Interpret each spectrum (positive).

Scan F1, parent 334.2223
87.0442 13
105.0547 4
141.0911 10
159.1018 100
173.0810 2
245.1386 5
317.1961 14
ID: Best ion formula, uncertain: C16H32NO6+. Confidence 0.81. Observed at 252 s.

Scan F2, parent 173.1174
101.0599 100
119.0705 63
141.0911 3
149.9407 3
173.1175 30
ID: Ion formula C9H17O3+; adduct and structure open. Confidence 0.93. Observed at 254 s.

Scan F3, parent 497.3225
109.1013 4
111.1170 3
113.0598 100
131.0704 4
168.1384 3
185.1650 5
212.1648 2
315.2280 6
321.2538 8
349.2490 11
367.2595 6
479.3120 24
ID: Likely formula C26H44N2O7 ([M+H]+, ion C26H45N2O7+). Confidence 0.95. Observed at 258 s.

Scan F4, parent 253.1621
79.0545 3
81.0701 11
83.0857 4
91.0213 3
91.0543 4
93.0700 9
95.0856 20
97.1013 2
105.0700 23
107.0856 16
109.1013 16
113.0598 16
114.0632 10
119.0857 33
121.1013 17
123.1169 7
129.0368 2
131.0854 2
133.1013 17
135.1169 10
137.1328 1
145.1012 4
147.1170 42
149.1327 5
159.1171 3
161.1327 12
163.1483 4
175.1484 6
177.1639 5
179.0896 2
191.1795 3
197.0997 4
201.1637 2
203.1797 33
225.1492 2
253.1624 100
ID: Best ion formula, uncertain: C15H25OS+. Confidence 0.58. Observed at 261 s.

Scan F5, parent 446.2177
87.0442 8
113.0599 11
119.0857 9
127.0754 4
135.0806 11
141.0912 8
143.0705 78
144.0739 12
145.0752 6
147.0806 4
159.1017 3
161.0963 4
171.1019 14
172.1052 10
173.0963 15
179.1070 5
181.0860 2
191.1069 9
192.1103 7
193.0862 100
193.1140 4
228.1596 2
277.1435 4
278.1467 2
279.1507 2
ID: Main product ions: 193.0862 C11H13O3+, 143.0705 C7H11O3+. Likely formula C24H28O7 ([M+NH4]+, ion C24H32NO7+). Confidence 0.93. Observed at 265 s.
Ranked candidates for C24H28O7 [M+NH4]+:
C=C(C)C(=O)OCC(O)COc1ccc(C(C)(C)c2ccc(OCC(=O)O)cc2)cc1 (in silico) (14%)
not listed (86%)

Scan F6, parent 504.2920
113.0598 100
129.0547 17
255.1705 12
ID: Fragment formulas: 255.1705 C13H23N2O3+, 129.0547 C6H9O3+, 113.0598 C6H9O2+. Likely formula C23H38N2O9 ([M+NH4]+, ion C23H42N3O9+). Confidence 0.99. Observed at 267 s.

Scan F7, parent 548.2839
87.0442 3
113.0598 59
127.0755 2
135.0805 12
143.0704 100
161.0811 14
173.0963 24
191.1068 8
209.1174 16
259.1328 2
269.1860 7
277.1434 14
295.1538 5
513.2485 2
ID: Main product ions: 209.1174 C12H17O3+, 173.0963 C12H13O+, 143.0704 C7H11O3+, 113.0598 C6H9O2+. Likely formula C29H38O9 ([M+NH4]+, ion C29H42NO9+). Confidence 0.99. Observed at 269 s.
Ranked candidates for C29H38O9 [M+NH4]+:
C=C(C)C(=O)OCC(O)COc1ccc(C(C)(C)c2ccc(OCC(O)COC(=O)C(C)CO)cc2)cc1 (in silico) (19%)
not listed (81%)

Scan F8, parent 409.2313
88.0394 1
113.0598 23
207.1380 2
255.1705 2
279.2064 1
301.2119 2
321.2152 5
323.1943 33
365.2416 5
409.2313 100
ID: Likely formula C19H34N2O6 ([M+Na]+, ion C19H34N2NaO6+). Confidence 0.95. Observed at 272 s.

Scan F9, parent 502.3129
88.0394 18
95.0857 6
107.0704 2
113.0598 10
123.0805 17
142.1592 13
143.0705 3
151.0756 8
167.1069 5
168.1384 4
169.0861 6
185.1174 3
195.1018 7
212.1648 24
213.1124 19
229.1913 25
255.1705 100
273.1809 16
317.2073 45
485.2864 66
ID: Ion formula C24H44N3O8+; adduct and structure open. Confidence 0.94. Observed at 281 s.

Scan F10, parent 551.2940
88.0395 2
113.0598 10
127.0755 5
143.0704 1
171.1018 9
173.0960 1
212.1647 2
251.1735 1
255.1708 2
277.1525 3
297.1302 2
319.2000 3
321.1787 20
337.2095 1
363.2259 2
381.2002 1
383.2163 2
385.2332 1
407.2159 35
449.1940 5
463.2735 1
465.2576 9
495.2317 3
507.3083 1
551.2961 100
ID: Assigned ions: 495.2317 C22H36N2NaO9+, 321.1787 C15H26N2NaO4+, 319.2000 C16H28N2NaO3+, 171.1018 C9H15O3+, 127.0755 C7H11O2+, 113.0598 C6H9O2+. Likely formula C26H44N2O9 ([M+Na]+, ion C26H44N2NaO9+). Likely class: Carboxylic acids and derivatives. Confidence 0.95. Observed at 283 s.

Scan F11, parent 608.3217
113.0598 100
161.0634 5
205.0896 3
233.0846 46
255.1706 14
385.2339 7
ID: No confident match or formula. Observed at 284 s.

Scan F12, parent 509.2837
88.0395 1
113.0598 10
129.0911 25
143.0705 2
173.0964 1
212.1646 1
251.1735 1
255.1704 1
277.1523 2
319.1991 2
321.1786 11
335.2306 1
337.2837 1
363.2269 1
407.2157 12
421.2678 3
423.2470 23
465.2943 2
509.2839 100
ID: Likely formula C24H42N2O8 ([M+Na]+, ion C24H42N2NaO8+). Confidence 0.90. Observed at 305 s.

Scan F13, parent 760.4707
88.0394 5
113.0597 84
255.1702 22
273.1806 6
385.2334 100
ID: No confident match or formula. Observed at 316 s.

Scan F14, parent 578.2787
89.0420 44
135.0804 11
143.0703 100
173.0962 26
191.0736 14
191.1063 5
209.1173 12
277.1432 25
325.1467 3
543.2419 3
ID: Fragments: 143.0703 C7H11O3+, 89.0420 C4H9S+. Likely formula C30H40O8S ([M+NH4]+, ion C30H44NO8S+). Confidence 0.97. Observed at 318 s.
Ranked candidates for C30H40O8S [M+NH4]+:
C=C(C)C(=O)OCC(O)COc1ccc(C(C)(C)c2ccc(OCC(O)COC(=O)C(C)(C)SC)cc2)cc1 (in silico) (12%)
not listed (88%)

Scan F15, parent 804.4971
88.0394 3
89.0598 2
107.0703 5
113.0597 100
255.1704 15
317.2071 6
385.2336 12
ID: Unassigned. Observed at 318 s.

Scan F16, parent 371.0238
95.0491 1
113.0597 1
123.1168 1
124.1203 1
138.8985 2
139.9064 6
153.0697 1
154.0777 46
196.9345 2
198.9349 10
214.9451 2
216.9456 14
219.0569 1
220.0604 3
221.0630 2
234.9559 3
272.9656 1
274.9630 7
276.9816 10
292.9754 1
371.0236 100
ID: Unassigned. Observed at 319 s.

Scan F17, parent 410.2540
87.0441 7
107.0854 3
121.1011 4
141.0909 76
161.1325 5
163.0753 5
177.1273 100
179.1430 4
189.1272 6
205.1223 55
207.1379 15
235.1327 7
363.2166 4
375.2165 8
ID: Best ion formula, uncertain: C22H36NO6+. Confidence 0.81. Observed at 321 s.

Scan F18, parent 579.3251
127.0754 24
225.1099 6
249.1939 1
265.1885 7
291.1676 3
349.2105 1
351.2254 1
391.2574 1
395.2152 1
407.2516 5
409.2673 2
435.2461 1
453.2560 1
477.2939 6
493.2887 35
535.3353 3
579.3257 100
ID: Unassigned. Observed at 325 s.

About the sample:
Organism: Homo sapiens
Acquired on: Q Exactive
Material: tooth powder
Clinical group: no disease reported
Extract: methanol-water (1:1)
Method: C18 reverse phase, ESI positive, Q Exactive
Dataset: phase2 1000 teeth
MassIVE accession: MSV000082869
